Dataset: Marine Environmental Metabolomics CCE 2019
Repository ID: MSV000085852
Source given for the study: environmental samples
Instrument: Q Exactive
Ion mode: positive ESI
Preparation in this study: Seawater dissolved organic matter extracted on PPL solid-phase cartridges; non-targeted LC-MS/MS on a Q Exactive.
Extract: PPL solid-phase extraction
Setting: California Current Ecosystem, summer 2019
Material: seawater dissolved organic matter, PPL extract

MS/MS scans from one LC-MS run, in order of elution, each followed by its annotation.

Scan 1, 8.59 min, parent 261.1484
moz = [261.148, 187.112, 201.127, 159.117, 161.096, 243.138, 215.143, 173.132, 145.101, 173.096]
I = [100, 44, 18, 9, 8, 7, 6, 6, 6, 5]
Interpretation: Composition C16H21O3+; not identified further. (p = 1.00)

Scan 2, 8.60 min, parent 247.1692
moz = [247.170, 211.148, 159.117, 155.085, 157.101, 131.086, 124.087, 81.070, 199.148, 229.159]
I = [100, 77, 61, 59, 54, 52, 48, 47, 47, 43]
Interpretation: Fragment formulas: 229.159 C16H21O+, 211.148 C16H19+, 199.148 C15H19+, 159.117 C12H15+, 131.086 C10H11+, 81.070 C6H9+. Composition C16H23O2+; not identified further. (p = 0.99)

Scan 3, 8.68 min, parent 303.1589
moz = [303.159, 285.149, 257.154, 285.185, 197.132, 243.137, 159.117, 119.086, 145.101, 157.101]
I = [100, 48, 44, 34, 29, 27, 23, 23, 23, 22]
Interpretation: Main product ions: 285.149 C18H21O3+, 257.154 C17H21O2+, 197.132 C15H17+, 159.117 C12H15+, 119.086 C9H11+. Composition C18H23O4+; not identified further. (p = 1.00)

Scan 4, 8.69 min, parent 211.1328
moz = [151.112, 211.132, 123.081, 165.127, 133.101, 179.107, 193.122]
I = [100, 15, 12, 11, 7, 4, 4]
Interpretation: Main product ions: 165.127 C11H17O+, 151.112 C10H15O+, 123.081 C8H11O+. Ion C12H19O3+, likely [M+H]+ of C12H18O3; structure open. (p = 0.92).
Structure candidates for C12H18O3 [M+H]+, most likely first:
Jasmonic acid, CCC=CCC1C(=O)CCC1CC(=O)O (0.21)
CCCc1oc(CCC(=O)O)c(C)c1C (in silico) (0.09)
not listed (0.70)

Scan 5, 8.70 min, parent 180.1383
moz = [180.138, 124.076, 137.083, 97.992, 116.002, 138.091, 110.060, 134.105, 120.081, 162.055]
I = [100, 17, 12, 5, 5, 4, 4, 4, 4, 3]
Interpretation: Composition C11H18NO+; not identified further. (p = 1.00)

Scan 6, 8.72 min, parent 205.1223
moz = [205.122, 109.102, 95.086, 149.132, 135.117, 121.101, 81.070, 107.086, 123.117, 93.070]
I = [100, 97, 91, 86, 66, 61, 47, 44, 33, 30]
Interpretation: Main product ions: 109.102 C8H13+, 95.086 C7H11+. Composition C13H17O2+; not identified further. (p = 0.99)

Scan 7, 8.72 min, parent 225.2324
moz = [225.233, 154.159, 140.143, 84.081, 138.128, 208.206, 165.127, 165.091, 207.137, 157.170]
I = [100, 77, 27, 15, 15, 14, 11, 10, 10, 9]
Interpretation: Ion C14H29N2+, likely [M+H]+ of C14H28N2; structure open. (p = 0.82)

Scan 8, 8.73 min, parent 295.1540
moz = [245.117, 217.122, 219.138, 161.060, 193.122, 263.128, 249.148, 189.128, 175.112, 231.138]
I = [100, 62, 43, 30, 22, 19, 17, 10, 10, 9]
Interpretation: Ion C16H23O5+, likely [M+H]+ of C16H22O5; structure open. (p = 0.85)

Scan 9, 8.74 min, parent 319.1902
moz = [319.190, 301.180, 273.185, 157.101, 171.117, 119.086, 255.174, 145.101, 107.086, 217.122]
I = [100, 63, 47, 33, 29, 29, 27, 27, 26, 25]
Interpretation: Composition C19H27O4+; not identified further. (p = 1.00)

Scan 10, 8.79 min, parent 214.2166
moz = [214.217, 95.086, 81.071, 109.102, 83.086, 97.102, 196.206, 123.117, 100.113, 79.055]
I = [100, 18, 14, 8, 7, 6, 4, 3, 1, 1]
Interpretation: Ion C13H28NO+, likely [M+H]+ of C13H27NO; structure open. (p = 0.98).
Structure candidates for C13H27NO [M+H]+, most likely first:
2-aminotridec-4-en-1-ol, CCCCCCCCC=CCC(N)CO (0.23)
13-aminotridecan-2-one, CC(=O)CCCCCCCCCCCN (0.13)
11-(oxiran-2-yl)undecan-1-amine, NCCCCCCCCCCCC1CO1 (0.08)
not listed (0.56)

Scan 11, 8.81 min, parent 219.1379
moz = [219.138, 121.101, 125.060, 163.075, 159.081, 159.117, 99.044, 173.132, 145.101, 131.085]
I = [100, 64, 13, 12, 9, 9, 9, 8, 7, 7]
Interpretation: Composition C14H19O2+; not identified further. (p = 1.00)

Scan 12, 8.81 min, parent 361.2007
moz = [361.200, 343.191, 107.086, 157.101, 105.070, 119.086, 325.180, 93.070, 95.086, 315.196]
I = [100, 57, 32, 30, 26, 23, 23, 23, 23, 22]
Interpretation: Composition C21H29O5+; not identified further. (p = 1.00)

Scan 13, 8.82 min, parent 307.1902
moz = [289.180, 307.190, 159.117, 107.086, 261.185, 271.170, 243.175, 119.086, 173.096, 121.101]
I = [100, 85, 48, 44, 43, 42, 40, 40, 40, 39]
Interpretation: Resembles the [M+H]+ spectrum of parthenolide (C=C1C(=O)OC2C1CCC(C)=CCCC1(C)OC21, m/z 249.1485); the precursor differs by +C3H6O. So [M+H]+ of C18H26O4. The formula is firmer than the structure.

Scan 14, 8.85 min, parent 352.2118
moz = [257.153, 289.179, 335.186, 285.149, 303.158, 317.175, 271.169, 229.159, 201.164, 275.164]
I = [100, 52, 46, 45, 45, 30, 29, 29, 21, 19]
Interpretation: Ion C19H30NO5+, likely [M+NH4]+ of C19H26O5; structure open. (p = 0.98)

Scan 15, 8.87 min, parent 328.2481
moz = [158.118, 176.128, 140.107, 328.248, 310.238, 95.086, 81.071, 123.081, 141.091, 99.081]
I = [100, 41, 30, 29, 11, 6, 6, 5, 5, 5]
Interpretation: Peaks explained: 176.128 C8H18NO3+, 158.118 C8H16NO2+, 140.107 C8H14NO+. C18H33NO4, [M+H]+: CC(C)CC1NC(=O)CCCCCCCC(C)OC(=O)CC1O or an isomer (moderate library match).

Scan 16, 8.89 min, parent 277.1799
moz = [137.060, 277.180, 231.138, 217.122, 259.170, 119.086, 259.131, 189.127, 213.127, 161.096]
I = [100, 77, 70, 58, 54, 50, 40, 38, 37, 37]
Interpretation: Composition C17H25O3+; not identified further. (p = 0.99)

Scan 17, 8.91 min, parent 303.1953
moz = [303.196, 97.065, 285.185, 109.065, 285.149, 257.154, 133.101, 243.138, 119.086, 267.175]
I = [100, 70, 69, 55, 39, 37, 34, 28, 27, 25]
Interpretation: Composition C19H27O3+; not identified further. Class: Steroids and steroid derivatives. (p = 1.00)

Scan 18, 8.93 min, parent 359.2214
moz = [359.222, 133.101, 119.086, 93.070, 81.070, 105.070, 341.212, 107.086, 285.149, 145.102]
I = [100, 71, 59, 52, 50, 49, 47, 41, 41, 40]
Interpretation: Fragments: 119.086 C9H11+, 93.070 C7H9+, 81.070 C6H9+. Ion C22H31O4+, likely [M+H]+ of C22H30O4; structure open. (p = 0.90).
Structure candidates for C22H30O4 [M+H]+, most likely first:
Canrenoic acid, CC12CCC(=O)C=C1C=CC1C2CCC2(C)C1CCC2(O)CCC(=O)O (0.22)
13-epi-13-J4-NeuroP, CCC1C(=O)C=CC1C=CC(O)CC=CCC=CCC=CCCC(=O)O (0.04)
not listed (0.74)

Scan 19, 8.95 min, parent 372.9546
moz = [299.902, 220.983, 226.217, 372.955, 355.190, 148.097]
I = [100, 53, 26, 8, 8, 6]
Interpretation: Ion C13H15Br2N2O+, likely [M+H]+ of C13H14Br2N2O; structure open. (p = 0.96)

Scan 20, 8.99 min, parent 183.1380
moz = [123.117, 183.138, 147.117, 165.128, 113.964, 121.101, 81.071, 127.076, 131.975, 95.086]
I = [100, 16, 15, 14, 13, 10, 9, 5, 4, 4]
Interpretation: Main product ions: 165.128 C11H17O+, 147.117 C11H15+, 123.117 C9H15+, 121.101 C9H13+. Ion C11H19O2+, likely [M+H]+ of C11H18O2; structure open. (p = 0.81).
Structure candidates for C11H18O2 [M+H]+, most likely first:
CC1(C)CCCC2(C)OC(=O)CC12 (0.09)
6-(3-hexenyl)tetrahydro-2H-pyran-2-one, CCC=CCCC1CCCC(=O)O1 (0.07)
not listed (0.84)

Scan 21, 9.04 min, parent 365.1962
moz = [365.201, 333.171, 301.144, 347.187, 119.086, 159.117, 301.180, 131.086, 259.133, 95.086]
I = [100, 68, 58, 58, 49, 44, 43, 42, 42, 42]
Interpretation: Assigned ions: 347.187 C20H27O5+, 333.171 C19H25O5+, 301.144 C18H21O4+, 119.086 C9H11+. Ion C20H29O6+, likely [M+H]+ of C20H28O6; structure open. (p = 0.84)

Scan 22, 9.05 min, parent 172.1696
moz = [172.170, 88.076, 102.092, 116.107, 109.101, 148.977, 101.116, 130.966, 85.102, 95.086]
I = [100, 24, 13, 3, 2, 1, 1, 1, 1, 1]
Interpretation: Ion C10H22NO+, likely [M+H]+ of C10H21NO; structure open. (p = 0.97).
Structure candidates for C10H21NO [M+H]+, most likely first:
Decanamide, CCCCCCCCCC(N)=O (0.12)
N,N-Dimethyloctanamide, CCCCCCCC(=O)N(C)C (0.07)
not listed (0.81)

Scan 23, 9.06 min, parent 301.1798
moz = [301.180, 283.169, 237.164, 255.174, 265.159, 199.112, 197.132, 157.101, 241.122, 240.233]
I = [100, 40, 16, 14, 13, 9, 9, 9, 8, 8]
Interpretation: Composition C19H25O3+; not identified further. (p = 1.00)

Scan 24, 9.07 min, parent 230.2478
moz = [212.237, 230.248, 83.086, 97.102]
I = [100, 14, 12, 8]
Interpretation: Ion C14H32NO+, likely [M+H]+ of C14H31NO; structure open. (p = 0.99)

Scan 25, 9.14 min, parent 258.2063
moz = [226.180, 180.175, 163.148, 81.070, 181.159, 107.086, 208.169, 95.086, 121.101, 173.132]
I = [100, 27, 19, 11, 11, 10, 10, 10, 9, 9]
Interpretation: Peaks explained: 226.180 C13H24NO2+, 180.175 C12H22N+. Ion C14H28NO3+, likely [M+H]+ of C14H27NO3; structure open. (p = 0.98).
Structure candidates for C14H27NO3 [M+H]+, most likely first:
COC(=O)CCCCCCCCCCCC(N)=O (in silico) (0.09)
14-amino-14-oxotetradecanoic acid, NC(=O)CCCCCCCCCCCCC(=O)O (in silico) (0.03)
not listed (0.88)

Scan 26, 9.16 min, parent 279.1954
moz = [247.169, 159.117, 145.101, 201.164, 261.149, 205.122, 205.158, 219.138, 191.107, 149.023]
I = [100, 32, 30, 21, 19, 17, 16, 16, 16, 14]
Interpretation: Fragments: 247.169 C16H23O2+, 205.122 C13H17O2+, 201.164 C15H21+, 159.117 C12H15+. Composition C17H27O3+; not identified further. (p = 1.00)

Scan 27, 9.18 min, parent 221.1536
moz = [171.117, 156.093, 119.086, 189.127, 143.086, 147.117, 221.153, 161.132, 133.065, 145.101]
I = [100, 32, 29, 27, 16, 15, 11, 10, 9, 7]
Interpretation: Fragments: 189.127 C13H17O+, 171.117 C13H15+, 143.086 C11H11+, 119.086 C9H11+. Composition C14H21O2+; not identified further. (p = 1.00)

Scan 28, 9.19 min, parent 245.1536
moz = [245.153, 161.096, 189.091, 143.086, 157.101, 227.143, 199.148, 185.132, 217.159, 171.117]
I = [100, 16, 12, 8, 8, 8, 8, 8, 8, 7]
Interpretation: Composition C16H21O2+; not identified further. (p = 0.99)

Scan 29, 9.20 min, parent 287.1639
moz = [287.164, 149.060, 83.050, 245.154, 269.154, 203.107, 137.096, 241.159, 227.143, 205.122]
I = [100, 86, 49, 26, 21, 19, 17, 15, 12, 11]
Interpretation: Fragment formulas: 245.154 C16H21O2+, 149.060 C9H9O2+, 83.050 C5H7O+. Composition C18H23O3+; not identified further. (p = 1.00)

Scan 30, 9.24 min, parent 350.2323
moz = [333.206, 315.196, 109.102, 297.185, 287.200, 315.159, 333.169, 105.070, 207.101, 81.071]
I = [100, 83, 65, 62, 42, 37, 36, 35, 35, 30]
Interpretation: Assigned ions: 333.206 C20H29O4+, 315.196 C20H27O3+, 109.102 C8H13+, 105.070 C8H9+. Ion C20H32NO4+, likely [M+NH4]+ of C20H28O4; structure open. (p = 0.97)
